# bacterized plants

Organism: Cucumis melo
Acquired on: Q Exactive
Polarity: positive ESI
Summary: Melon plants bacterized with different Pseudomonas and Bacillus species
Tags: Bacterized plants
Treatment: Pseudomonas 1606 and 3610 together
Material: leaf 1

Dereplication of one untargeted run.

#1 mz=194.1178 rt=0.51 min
    107.049|3 = C7H7O+ loss of C4H9NO
    130.023|3
    135.044|45 = C8H7O2+ loss of C3H9N
    140.006|2
    148.076|1
    158.017|2
    176.071|2
    176.108|2 = C11H14NO+ loss of H2O
    188.925|2
    194.118|100 = C11H16NO2+ precursor
Annotation?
The ion is C11H16NO2+. Estimated probability 1.00.

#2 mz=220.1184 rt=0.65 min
    85.065|6 = C5H9O+ loss of C4H9NO4
    90.055|100 = C3H8NO2+ loss of C6H10O3
    98.024|8 = C4H4NO2+ loss of C5H14O3
    103.075|9 = C5H11O2+ loss of C4H7NO3
    116.034|17 = C4H6NO3+ loss of C5H12O2
    124.076|15 = C7H10NO+ loss of C2H8O4
    142.087|8 = C7H12NO2+ loss of C2H6O3
    184.097|28 = C9H14NO3+ loss of 2 H2O
    202.107|42 = C9H16NO4+ loss of H2O
    220.118|37 = C9H18NO5+ precursor
Annotation?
Neutral formula C9H17NO5 ([M+H]+); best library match pantothenic acid, SMILES CC(C)(CO)C(O)C(=O)NCCC(=O)O. Class: Organic oxygen compounds > Organooxygen compounds.

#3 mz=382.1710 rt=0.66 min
    85.029|3
    90.055|47 = C3H8NO2+
    98.024|2
    103.075|3
    116.034|8 = C4H6NO3+
    124.076|4 = C7H10NO+
    142.087|2
    184.097|15 = C9H14NO3+ loss of C6H14O7
    202.107|29 = C9H16NO4+ loss of C6H12O6
    220.118|100 = C9H18NO5+ loss of C6H10O5
Best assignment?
The ion is C15H28NO10+. Class: Fatty Acyls. Estimated probability 1.00.

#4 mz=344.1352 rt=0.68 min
    121.029|100 = C7H5O2+
    165.055|22 = C9H9O3+ loss of C6H13NO5
    182.081|62 = C9H12NO3+ loss of C6H10O5
Best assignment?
Likely formula C15H21NO8 ([M+H]+, ion C15H22NO8+). Estimated probability 0.98.
Ranked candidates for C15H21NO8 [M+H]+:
  O=C(NCCO)c1ccccc1OC1OC(CO)C(O)C(O)C1O (in silico) (11%)
  other (89%)

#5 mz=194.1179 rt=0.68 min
    91.054|17 = C7H7+ loss of C4H9NO2
    102.055|1
    107.049|4 = C7H7O+ loss of C4H9NO
    135.044|49 = C8H7O2+ loss of C3H9N
    149.060|1
    176.107|5 = C11H14NO+ loss of H2O
    188.925|3
    194.118|100 = C11H16NO2+ precursor
What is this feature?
The ion is C11H16NO2+. Estimated probability 1.00.
Ranked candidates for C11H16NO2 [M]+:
  benzyl-(carboxymethyl)-dimethylazanium, C[N+](C)(CC(=O)O)Cc1ccccc1 (6%)
  (4-carboxyphenyl)methyl-trimethylazanium, C[N+](C)(C)Cc1ccc(C(=O)O)cc1 (4%)
  other (90%)

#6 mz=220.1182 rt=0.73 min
    90.055|100 = C3H8NO2+ loss of C6H10O3
    98.024|10 = C4H4NO2+ loss of C5H14O3
    103.075|6 = C5H11O2+ loss of C4H7NO3
    116.034|21 = C4H6NO3+ loss of C5H12O2
    124.076|17 = C7H10NO+ loss of C2H8O4
    142.087|7 = C7H12NO2+ loss of C2H6O3
    174.112|8 = C8H16NO3+ loss of CH2O2
    184.097|25 = C9H14NO3+ loss of 2 H2O
    202.108|46 = C9H16NO4+ loss of H2O
    220.118|44 = C9H18NO5+ precursor
What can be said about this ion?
C9H17NO5, seen as [M+H]+. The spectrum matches pantothenic acid, C(CNC(=O)C(O)C(C)(C)CO)C(=O)O (MSI level 2). Class: Organooxygen compounds.

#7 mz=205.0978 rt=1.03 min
    118.065|11 = C8H8N+ loss of C3H5NO2
    132.081|4 = C9H10N+ loss of C2H3NO2
    144.081|13 = C10H10N+ loss of CH3NO2
    146.060|82 = C9H8NO+ loss of C2H5NO
    159.092|9 = C10H11N2+ loss of CH2O2
    170.060|5 = C11H8NO+ loss of H2O + NH3
    188.071|100 = C11H10NO2+ loss of NH3
Identity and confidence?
[M+H]+, C11H12N2O2, NC(Cc1c[nH]c2ccccc12)C(=O)O, Tryptophan [level 2] Ambiguous: O=C(O)CNCc1c[nH]c2ccccc12 fits too. Class: Organoheterocyclic compounds > Indoles and derivatives.

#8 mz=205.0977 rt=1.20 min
    118.065|12 = C8H8N+ loss of C3H5NO2
    132.081|4 = C9H10N+ loss of C2H3NO2
    144.081|12 = C10H10N+ loss of CH3NO2
    146.060|81 = C9H8NO+ loss of C2H5NO
    159.092|8 = C10H11N2+ loss of CH2O2
    170.060|5 = C11H8NO+ loss of H2O + NH3
    188.071|100 = C11H10NO2+ loss of NH3
Best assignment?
Level 2: Tryptophan | C11H12N2O2 | [M+H]+ | NC(Cc1c[nH]c2ccccc12)C(=O)O The isomer O=C(O)CNCc1c[nH]c2ccccc12 fits about as well.

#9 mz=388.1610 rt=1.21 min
    85.029|14 = C4H5O2+
    89.060|28 = C4H9O2+
    103.075|54 = C5H11O2+
    133.086|10 = C6H13O3+
    163.039|47 = C9H7O3+
    181.050|12 = C9H9O4+
    191.034|78 = C10H7O4+ loss of C7H19NO5
    209.139|100 = C9H21O5+ loss of C8H5NO4
    335.080|7
    388.163|7 = C17H26NO9+ precursor
Which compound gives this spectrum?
Formula C17H22O9 ([M+NH4]+), rings plus double bonds: 7. No structure assigned.

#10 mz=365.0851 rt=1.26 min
    185.042|73 = C6H10NaO5+ loss of C9H8O4
    203.032|18 = C9H8NaO4+ loss of C6H10O5
    365.085|100 = C15H18NaO9+ precursor
Best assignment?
The ion is C15H18NaO9+. Estimated probability 0.92.
Ranked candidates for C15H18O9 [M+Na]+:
  Caffeic acid 3-glucoside, O=C(O)C=Cc1ccc(O)c(OC2OC(CO)C(O)C(O)C2O)c1 (25%)
  Glucocaffeic acid, O=C(O)C=Cc1ccc(OC2OC(CO)C(O)C(O)C2O)c(O)c1 (6%)
  O=C(O)C(=Cc1ccc(O)cc1)OC1OC(CO)C(O)C(O)C1O (4%)
  other (65%)

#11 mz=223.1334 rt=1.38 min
    83.049|16 = C5H7O+ loss of C8H12O2
    91.054|17 = C7H7+ loss of C6H12O3
    93.070|83 = C7H9+ loss of C6H10O3
    121.065|100 = C8H9O+ loss of C5H10O2
    127.075|14 = C7H11O2+ loss of C6H8O
    149.096|21
    159.117|17 = C12H15+ loss of CH2O2 + H2O
    187.112|13 = C13H15O+ loss of 2 H2O
    205.123|13 = C13H17O2+ loss of H2O
    223.132|26 = C13H19O3+ precursor
Annotation?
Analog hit: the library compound | CC(=O)CCCCC(=O)CCCCC(=O)O | [M+H-H2O]+ | delta +12.0000 | +C. Ion formula C13H19O3+. The formula is firmer than the structure.

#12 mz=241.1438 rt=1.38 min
    83.049|7 = C5H7O+ loss of C8H14O3
    91.054|9 = C7H7+ loss of C6H14O4
    93.070|49 = C7H9+ loss of C6H12O4
    121.065|100 = C8H9O+ loss of C5H12O3
    127.076|8 = C7H11O2+ loss of C6H10O2
    137.097|4 = C9H13O+ loss of C4H8O3
    139.076|4
    149.096|4
    159.117|10 = C12H15+ loss of CH6O4
    205.123|10 = C13H17O2+ loss of 2 H2O
What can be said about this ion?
Likely formula C13H20O4 ([M+H]+, ion C13H21O4+). Estimated probability 0.83.

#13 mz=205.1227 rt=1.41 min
    91.054|7 = C7H7+ loss of C6H10O2
    93.070|41 = C7H9+ loss of C6H8O2
    121.065|100 = C8H9O+ loss of C5H8O
    159.117|4 = C12H15+ loss of CH2O2
    205.123|17 = C13H17O2+ precursor
What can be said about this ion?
The ion is C13H17O2+. Estimated probability 1.00.

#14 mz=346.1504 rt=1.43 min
    85.029|100 = C4H5O2+
    97.028|31 = C5H5O2+
    107.049|84 = C7H7O+
    127.039|37 = C6H7O3+
    145.050|47 = C6H9O4+
    149.060|42 = C9H9O2+ loss of C6H15NO6
    167.071|14 = C9H11O3+ loss of C6H13NO5
    180.087|20 = C6H14NO5+ loss of C9H10O3
    215.072|17
    233.082|9 = C13H13O4+ loss of C2H11NO4
Best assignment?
The ion is C15H24NO8+. Estimated probability 1.00.

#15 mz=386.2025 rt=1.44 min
    85.029|100 = C4H5O2+
    97.029|54 = C5H5O2+
    115.039|32 = C5H7O3+
    127.039|44 = C6H7O3+
    133.050|36 = C5H9O4+
    145.050|73 = C6H9O4+
    163.060|15 = C6H11O5+
    223.061|9
    241.071|10
    259.081|9
Which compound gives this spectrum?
Likely formula C15H28O10 ([M+NH4]+, ion C15H32NO10+). Estimated probability 1.00.
Ranked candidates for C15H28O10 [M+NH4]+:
  CCCCOC1OC(COC2OCC(O)C(O)C2O)C(O)C(O)C1O (in silico) (7%)
  CCC(C)OC1OC(COC2OCC(O)C(O)C2O)C(O)C(O)C1O (in silico) (5%)
  CC(C)COC1OC(COC2OCC(O)C(O)C2O)C(O)C(O)C1O (in silico) (4%)
  other (84%)

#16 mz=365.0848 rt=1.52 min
    185.042|35 = C6H10NaO5+ loss of C9H8O4
    203.032|13 = C9H8NaO4+ loss of C6H10O5
    217.895|2
    225.788|2
    254.771|3
    365.084|100 = C15H18NaO9+ precursor
Best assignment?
The ion is C15H18NaO9+. Estimated probability 0.93.
Ranked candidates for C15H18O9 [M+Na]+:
  Caffeic acid 3-glucoside, O=C(O)C=Cc1ccc(O)c(OC2OC(CO)C(O)C(O)C2O)c1 (20%)
  Glucocaffeic acid, O=C(O)C=Cc1ccc(OC2OC(CO)C(O)C(O)C2O)c(O)c1 (7%)
  O=C(O)C(=Cc1ccc(O)cc1)OC1OC(CO)C(O)C(O)C1O (5%)
  CC(=O)OC(=O)c1ccccc1OC1OC(CO)C(O)C(O)C1O (3%)
  other (65%)

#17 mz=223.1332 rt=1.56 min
    83.049|15 = C5H7O+ loss of C8H12O2
    91.054|14 = C7H7+ loss of C6H12O3
    93.070|80 = C7H9+ loss of C6H10O3
    107.086|11 = C8H11+ loss of C5H8O3
    121.065|100 = C8H9O+ loss of C5H10O2
    149.096|17
    159.117|20 = C12H15+ loss of CH2O2 + H2O
    177.127|12 = C12H17O+ loss of CH2O2
    205.122|14 = C13H17O2+ loss of H2O
    223.133|14 = C13H19O3+ precursor
What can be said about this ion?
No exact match. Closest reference: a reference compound, CC(=O)CCCCC(=O)CCCCC(=O)O ([M+H-H2O]+ 211.1329), shifted by +12.0000 (+C). That gives C13H19O3+. The scaffold is a hypothesis.

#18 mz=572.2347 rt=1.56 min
    85.029|5 = C4H5O2+
    137.060|100 = C8H9O2+
    191.070|7 = C11H11O3+
    267.102|3
    285.111|3
    297.111|3
    309.112|16 = C19H17O4+
    315.122|3
    327.122|12
    345.134|26 = C19H21O6+
Annotation?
Likely formula C26H34O13 ([M+NH4]+, ion C26H38NO13+). Estimated probability 1.00.
Ranked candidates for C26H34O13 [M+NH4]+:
  COc1cc(C2OCC(O)(Cc3ccc(OC4OC(CO)C(O)C(O)C4O)c(OC)c3)C2(O)CO)ccc1O (6%)
  COc1cc(CC2(O)COC(c3ccc(OC4OC(CO)C(O)C(O)C4O)c(OC)c3)C2(O)CO)ccc1O (4%)
  other (90%)

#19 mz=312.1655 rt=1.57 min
    81.034|4
    85.029|100 = C4H5O2+
    87.081|14 = C5H11O+
    91.039|7 = C3H7O3+
    97.029|28 = C5H5O2+
    99.044|5 = C5H7O2+
    109.028|6 = C6H5O2+
    127.039|36 = C6H7O3+ loss of C6H19NO5
    145.050|59 = C6H9O4+ loss of C6H17NO4
    163.061|7 = C6H11O5+ loss of C6H15NO3
Annotation?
Likely formula C12H22O8 ([M+NH4]+, ion C12H26NO8+). Estimated probability 1.00.

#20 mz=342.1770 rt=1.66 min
    85.028|6 = C4H5O2+
    99.081|15 = C6H11O+
    109.065|11 = C7H9O+
    117.091|100 = C6H13O2+
    127.076|45 = C7H11O2+
    163.097|18 = C7H15O4+ loss of C6H13NO5
Best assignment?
Likely formula C13H24O9 ([M+NH4]+, ion C13H28NO9+). Class: Fatty Acyls. Estimated probability 0.99.
